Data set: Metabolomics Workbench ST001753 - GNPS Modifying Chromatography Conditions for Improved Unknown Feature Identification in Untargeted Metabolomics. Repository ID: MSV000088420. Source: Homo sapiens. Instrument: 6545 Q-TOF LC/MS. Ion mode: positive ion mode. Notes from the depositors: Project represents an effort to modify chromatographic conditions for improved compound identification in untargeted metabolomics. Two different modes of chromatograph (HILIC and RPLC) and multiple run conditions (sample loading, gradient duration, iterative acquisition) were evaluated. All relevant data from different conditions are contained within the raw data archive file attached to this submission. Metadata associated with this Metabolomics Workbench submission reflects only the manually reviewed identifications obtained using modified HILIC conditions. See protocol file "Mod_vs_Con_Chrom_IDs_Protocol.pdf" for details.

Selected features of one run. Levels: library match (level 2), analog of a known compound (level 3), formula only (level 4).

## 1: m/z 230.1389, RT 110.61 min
strong (>30%): 230.138 [precursor]
medium (5-30%): 124.087 [C6H10N3+] 148.086 [C8H10N3+] 149.080 82.065 [C5H8N+] 189.114 [C10H13N4+]
weak (<5%): 56.049 [C3H6N+] 57.071 43.054 [C3H7+] 104.049 [C7H6N+] 107.059 62.060 68.055 44.049 [C2H6N+] 213.111 66.033 71.086
-> Ion formula C12H16N5+; adduct and structure open. Class: Diazines.

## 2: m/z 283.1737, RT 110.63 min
strong (>30%): 45.034 [C2H5O+] 89.060 [C4H9O2+]
medium (5-30%): 133.085 [C6H13O3+] 58.074 43.054 [C3H7+]
weak (<5%): 177.085 69.044 205.114 109.100 207.101 123.081 265.052
-> [M+H]+ of C12H26O7: Hexaethylene glycol, OCCOCCOCCOCCOCCOCCO, or an isomer much like it.
Structure candidates for C12H26O7 [M+H]+, most likely first: Hexaethylene glycol, OCCOCCOCCOCCOCCOCCO: 0.47; other: 0.53

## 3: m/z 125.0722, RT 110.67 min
strong (>30%): 84.044 [C4H6NO+] 42.035 [C2H4N+] 84.056
medium (5-30%): 43.037 67.018 [C4H3O+] 44.013 [CH2NO+] 41.039 [C3H5+] 108.045 [C6H6NO+] 107.059
weak (<5%): 57.071 42.059 110.061
-> Ion formula C6H9N2O+; adduct and structure open.

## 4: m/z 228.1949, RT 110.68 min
strong (>30%): 95.085 [C7H11+] 55.055 [C4H7+]
medium (5-30%): 99.081 [C6H11O+] 123.116 [C9H15+] 67.054 [C5H7+] 83.084 [C6H11+] 182.150 105.070 [C8H9+] 122.103 97.100 [C7H13+] 97.067 109.104 123.081 [C8H11O+] 96.089
weak (<5%): 69.069 [C5H9+] 79.053 [C6H7+] 85.100 [C6H13+]
-> Ion formula C13H26NO2+; adduct and structure open.

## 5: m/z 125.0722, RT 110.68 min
strong (>30%): 84.045 [C4H6NO+] 42.034 [C2H4N+] 43.018 [C2H3O+] 125.071 [precursor]
medium (5-30%): 107.059 [C6H7N2+] 82.053 69.044 [C3H5N2+] 109.075 97.077 [C5H9N2+] 43.038 79.052
weak (<5%): 83.059 66.034 [C4H4N+] 67.052 44.013 56.049 108.061
-> Ion formula C6H9N2O+; adduct and structure open.

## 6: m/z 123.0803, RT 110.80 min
strong (>30%): 123.081 [precursor] 55.055 [C4H7+] 65.038 [C5H5+] 42.035 81.070 [C6H9+]
medium (5-30%): 95.037 43.018 [C2H3O+] 106.053 95.085 [C7H11+] 67.055 [C5H7+] 107.068 80.061 105.066 79.052
weak (<5%): 78.106 69.034 [C4H5O+]
-> Ion formula C8H11O+; adduct and structure open.
Structure candidates for C8H10O [M+H]+, most likely first: 4-methylbicyclo[3.2.0]hept-3-en-6-one, CC1=CCC2CC(=O)C12: 0.09; 7-methylcyclohept-2-yn-1-one, CC1CCCC#CC1=O: 0.05; spiro[bicyclo[2.2.1]hept-2-ene-7,2'-oxirane], C1=CC2CCC1C21CO1: 0.04; octa-4,6,7-trien-2-one, C=C=CC=CCC(C)=O: 0.04; other: 0.78

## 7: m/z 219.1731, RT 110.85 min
strong (>30%): 57.070 [C4H9+] 219.175 [precursor] 41.039 [C3H5+] 135.118 45.034 [C2H5O+]
medium (5-30%): 163.108 203.143 [C14H19O+] 105.069 [C8H9+] 174.102 62.059 177.122 159.152 95.084 [C7H11+]
weak (<5%): 161.094 135.828 41.062 201.878 105.091
-> Ion formula C15H23O+; adduct and structure open.
Structure candidates for C15H22O [M+H]+, most likely first: 3,5-Di-tert-butylbenzaldehyde, CC(C)(C)c1cc(C=O)cc(C(C)(C)C)c1: 0.29; other: 0.71

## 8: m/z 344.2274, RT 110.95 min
strong (>30%): 89.060 [C4H9O2+ (piece *CCOCCO)] 45.034 [C2H5O+] 45.045 133.086 [C6H13O3+ (piece *CCOCCOCCO)]
medium (5-30%): 43.018 [C2H3O+] 239.149 [C10H23O6+ (piece *OCCOCCOCCOCCOCCO)] 110.060 255.203 221.136 177.115 227.209 160.074 88.076
weak (<5%): 163.114 327.197 210.181 106.035 109.098
-> heptaethylene glycol, OCCOCCOCCOCCOCCOCCOCCO; C14H30O8, [M+NH4]+. No standard was run. Class: Organooxygen compounds.
Structure candidates for C14H30O8 [M+NH4]+, most likely first: heptaethylene glycol, OCCOCCOCCOCCOCCOCCOCCO: 0.95; other: 0.05

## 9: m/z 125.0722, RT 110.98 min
strong (>30%): 84.045 [C4H6NO+] 42.034 [C2H4N+] 84.062 83.061 [C4H7N2+] 43.019 41.039 [C3H5+]
medium (5-30%): 107.060 [C6H7N2+] 82.066 [C5H8N+] 43.037
weak (<5%): 79.053 97.062 56.048 77.039
-> Ion formula C6H9N2O+; adduct and structure open.

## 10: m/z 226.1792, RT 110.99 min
strong (>30%): 81.070 [C6H9+] 43.056 180.175 [C12H22N+] 55.054 [C4H7+] 97.102 [C7H13+] 57.033 [C3H5O+] 69.070 [C5H9+] 72.080 [C4H10N+] 138.127 [C9H16N+] 95.085 [C7H11+] 131.084 [C10H11+]
medium (5-30%): 93.068 147.118 83.084 [C6H11+] 83.049 [C5H7O+] 163.146 67.052 107.085 [C8H11+]
-> Likely formula C13H23NO2 ([M+H]+, ion C13H24NO2+).

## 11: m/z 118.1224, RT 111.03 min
strong (>30%): 44.050 [C2H6N+] 100.112 [C6H14N+] 72.081 [C4H10N+] 74.097 [C4H12N+] 58.065 [C3H8N+] 118.122 [precursor] 59.073 45.034 [C2H5O+]
medium (5-30%): 46.065 [C2H8N+] 70.064 [C4H8N+]
weak (<5%): 88.075 90.092 85.091
-> [M+H]+, C6H15NO, CCN(CC)CCO, N,N-Diethylethanolamine [level 2] No standard was run, so an isomer is possible.

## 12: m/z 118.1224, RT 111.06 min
strong (>30%): 44.050 [C2H6N+] 100.112 [C6H14N+] 45.034 [C2H5O+]
medium (5-30%): 72.081 [C4H10N+] 58.066 [C3H8N+] 74.097 [C4H12N+] 118.121 [precursor] 59.073 46.065 [C2H8N+]
-> Neutral formula C6H15NO ([M+H]+); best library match N,N-Diethylethanolamine, SMILES CCN(CC)CCO. Isomers are not excluded.

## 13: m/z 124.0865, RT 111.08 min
strong (>30%): 124.087 [precursor] 42.034 [C2H4N+] 83.060 [C4H7N2+]
medium (5-30%): 107.060 [C6H7N2+]
weak (<5%): 66.034 [C4H4N+] 97.063 94.028 78.039 43.018
-> Ion formula C6H10N3+; adduct and structure open.

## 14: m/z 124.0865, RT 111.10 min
strong (>30%): 124.087 [precursor] 42.034 [C2H4N+] 83.060 [C4H7N2+]
medium (5-30%): 107.059 106.066
weak (<5%): 92.049 80.012 66.034 [C4H4N+] 96.044 43.018 96.081 93.068 79.053 42.064
-> Ion formula C6H10N3+; adduct and structure open. May be an in-source fragment.

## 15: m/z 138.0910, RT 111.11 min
strong (>30%): 138.092 [precursor] 121.088
medium (5-30%): 120.081 [C8H10N+] 95.073 91.051 96.081 [C6H10N+] 95.050 [C6H7O+]
weak (<5%): 81.058 106.065 [C7H8N+] 94.066 [C6H8N+] 53.041 66.034 [C4H4N+] 93.068 136.076 79.052 56.050 67.055
-> Likely formula C8H11NO ([M+H]+, ion C8H12NO+).

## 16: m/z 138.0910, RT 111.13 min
strong (>30%): 138.091 [precursor] 121.089
medium (5-30%): 95.073 120.080 [C8H10N+] 77.039 [C6H5+] 93.069 [C7H9+] 110.096 [C7H12N+] 43.056
weak (<5%): 79.054 [C6H7+] 55.054 [C4H7+] 69.070 [C5H9+] 41.038 [C3H5+] 136.074 96.090 94.064 81.068 70.072
-> Likely formula C8H11NO ([M+H]+, ion C8H12NO+).
Structure candidates, most likely first: 2,4,6-Trimethylpyridine 1-oxide, Cc1cc(C)[n+]([O-])c(C)c1 as [M+H]+: 0.25; 1-hydroxy-2,4,5-trimethylpyridin-1-ium, Cc1cc(C)[n+](O)cc1C as [M]+: 0.13; 1-hydroxy-2,3,6-trimethylpyridin-1-ium, Cc1ccc(C)[n+](O)c1C as [M]+: 0.09; 1-hydroxy-2,3,4-trimethylpyridin-1-ium, Cc1cc[n+](O)c(C)c1C as [M]+: 0.07; 2,3,5-trimethyl-1-oxidopyridin-1-ium, Cc1cc(C)c(C)[n+]([O-])c1 as [M+H]+: 0.04; other: 0.42

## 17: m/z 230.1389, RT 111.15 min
strong (>30%): 230.139 [precursor]
medium (5-30%): 124.086 [C6H10N3+] 82.066 [C5H8N+] 148.088 [C8H10N3+] 107.061 [C6H7N2+] 43.055 [C3H7+] 172.086 [C10H10N3+]
weak (<5%): 149.079 189.116 213.106 105.068 44.049 [C2H6N+] 145.101 42.034 [C2H4N+] 96.089 123.077 83.060 [C4H7N2+] 58.066 [C3H8N+]
-> Ion formula C12H16N5+; adduct and structure open. Class: Diazines.

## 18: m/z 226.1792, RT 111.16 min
strong (>30%): 79.054 [C6H7+] 95.085 [C7H11+] 69.070 [C5H9+] 81.070 [C6H9+] 123.116 [C9H15+] 83.087
medium (5-30%): 181.174 163.073 177.125 145.097 97.063 173.132 [C13H17+] 43.054 [C3H7+] 149.093 117.064 83.982 208.170 [C13H22NO+] 121.098
-> Ion formula C13H24NO2+; adduct and structure open.

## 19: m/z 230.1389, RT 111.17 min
strong (>30%): 230.139 [precursor] 124.087 [C6H10N3+]
medium (5-30%): 148.086 [C8H10N3+] 82.066 [C5H8N+] 107.061 [C6H7N2+] 189.112 42.035 [C2H4N+] 149.083 [C7H9N4+] 57.070 [C4H9+]
weak (<5%): 62.060 172.086 [C10H10N3+] 71.085 [C5H11+] 66.031 102.090 213.096 43.966
-> Ion formula C12H16N5+; adduct and structure open.

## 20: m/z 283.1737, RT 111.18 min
strong (>30%): 45.034 [C2H5O+] 89.060 [C4H9O2+]
medium (5-30%): 133.089 177.084 73.041
weak (<5%): 123.079 42.033 149.126 178.086 111.081
-> [M+H]+ of C12H26O7: Hexaethylene glycol, OCCOCCOCCOCCOCCOCCO, or an isomer much like it.
Structure candidates for C12H26O7 [M+H]+, most likely first: Hexaethylene glycol, OCCOCCOCCOCCOCCOCCO: 0.48; other: 0.52

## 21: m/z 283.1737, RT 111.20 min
strong (>30%): 45.034 [C2H5O+] 89.060 [C4H9O2+]
medium (5-30%): 133.085 [C6H13O3+] 84.042 177.086
weak (<5%): 283.170 195.122 [C8H19O5+] 151.150
-> [M+H]+ of C12H26O7: Hexaethylene glycol, OCCOCCOCCOCCOCCOCCO, or an isomer much like it.
Structure candidates for C12H26O7 [M+H]+, most likely first: Hexaethylene glycol, OCCOCCOCCOCCOCCOCCO: 0.48; other: 0.52

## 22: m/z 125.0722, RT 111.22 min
strong (>30%): 84.044 [C4H6NO+] 42.034 [C2H4N+]
medium (5-30%): 84.063 58.065 [C3H8N+] 43.038 56.049 [C3H6N+] 83.061 [C4H7N2+] 66.034 [C4H4N+] 108.060 80.048 [C5H6N+]
weak (<5%): 96.065 43.018 55.053 84.944
-> Ion formula C6H9N2O+; adduct and structure open.

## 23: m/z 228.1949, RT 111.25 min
strong (>30%): 109.101 [C8H13+] 95.086 [C7H11+] 55.054 [C4H7+] 147.116 [C11H15+]
medium (5-30%): 108.043 67.055 [C5H7+] 69.070 [C5H9+] 123.116 [C9H15+] 83.086 [C6H11+] 71.086 [C5H11+] 102.091 [C5H12NO+] 97.063 57.071 210.167 91.054 [C7H7+] 167.057 99.076 161.054
-> Ion formula C13H26NO2+; adduct and structure open.

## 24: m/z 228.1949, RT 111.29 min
strong (>30%): 81.070 [C6H9+] 55.055 [C4H7+] 95.084 [C7H11+] 83.086 [C6H11+] 67.053 [C5H7+] 135.116 [C10H15+] 109.101 [C8H13+]
medium (5-30%): 71.049 [C4H7O+] 183.197 193.159 [C13H21O+] 107.087 57.033 [C3H5O+] 91.052 125.097 [C8H13O+] 133.100 [C10H13+] 123.113 93.068 109.067
-> Ion formula C13H26NO2+; adduct and structure open.

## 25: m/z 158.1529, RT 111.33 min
strong (>30%): 46.029 [CH4NO+] 57.071 [C4H9+] 102.090 [C5H12NO+]
medium (5-30%): 158.149 116.104 55.054 [C4H7+] 41.039 [C3H5+] 77.040
weak (<5%): 128.112 116.139
-> Likely formula C9H19NO ([M+H]+, ion C9H20NO+). Class: Carboxylic acids and derivatives.

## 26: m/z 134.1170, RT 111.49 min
strong (>30%): 86.096 [C5H12N+]
medium (5-30%): 64.927 107.060 70.067 45.034 [C2H5O+] 106.071 88.075 [C4H10NO+] 116.108 [C6H14NO+]
weak (<5%): 74.060 [C3H8NO+] 79.052 46.038
-> Likely formula C6H15NO2 ([M+H]+, ion C6H16NO2+).

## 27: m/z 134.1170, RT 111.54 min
strong (>30%): 86.096 [C5H12N+]
medium (5-30%): 64.928 79.054 134.116 [precursor] 53.037 [C4H5+] 45.033 [C2H5O+] 77.038 116.107 [C6H14NO+]
weak (<5%): 107.059 105.953
-> Likely formula C6H15NO2 ([M+H]+, ion C6H16NO2+).

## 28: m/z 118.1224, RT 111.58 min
strong (>30%): 44.050 [C2H6N+] 72.081 [C4H10N+] 59.073 100.112 [C6H14N+] 45.034 [C2H5O+] 118.122 [precursor] 58.065 [C3H8N+]
medium (5-30%): 74.096 [C4H12N+] 46.065 [C2H8N+]
weak (<5%): 70.064 [C4H8N+] 43.018
-> N,N-Diethylethanolamine, C6H15NO, [M+H]+, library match (level 2). SMILES CCN(CC)CCO Stereochemistry is not determined. Compound class: Organic nitrogen compounds / Organonitrogen compounds.

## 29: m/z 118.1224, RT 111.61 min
strong (>30%): 44.050 [C2H6N+] 72.081 [C4H10N+] 45.034 [C2H5O+] 58.066 [C3H8N+] 59.073 100.112 [C6H14N+]
medium (5-30%): 118.122 [precursor] 74.097 [C4H12N+] 46.066 [C2H8N+]
weak (<5%): 98.096 86.096
-> [M+H]+, C6H15NO, CCN(CC)CCO, N,N-Diethylethanolamine [level 2] Stereochemistry is not determined. Class: Organic nitrogen compounds / Organonitrogen compounds.
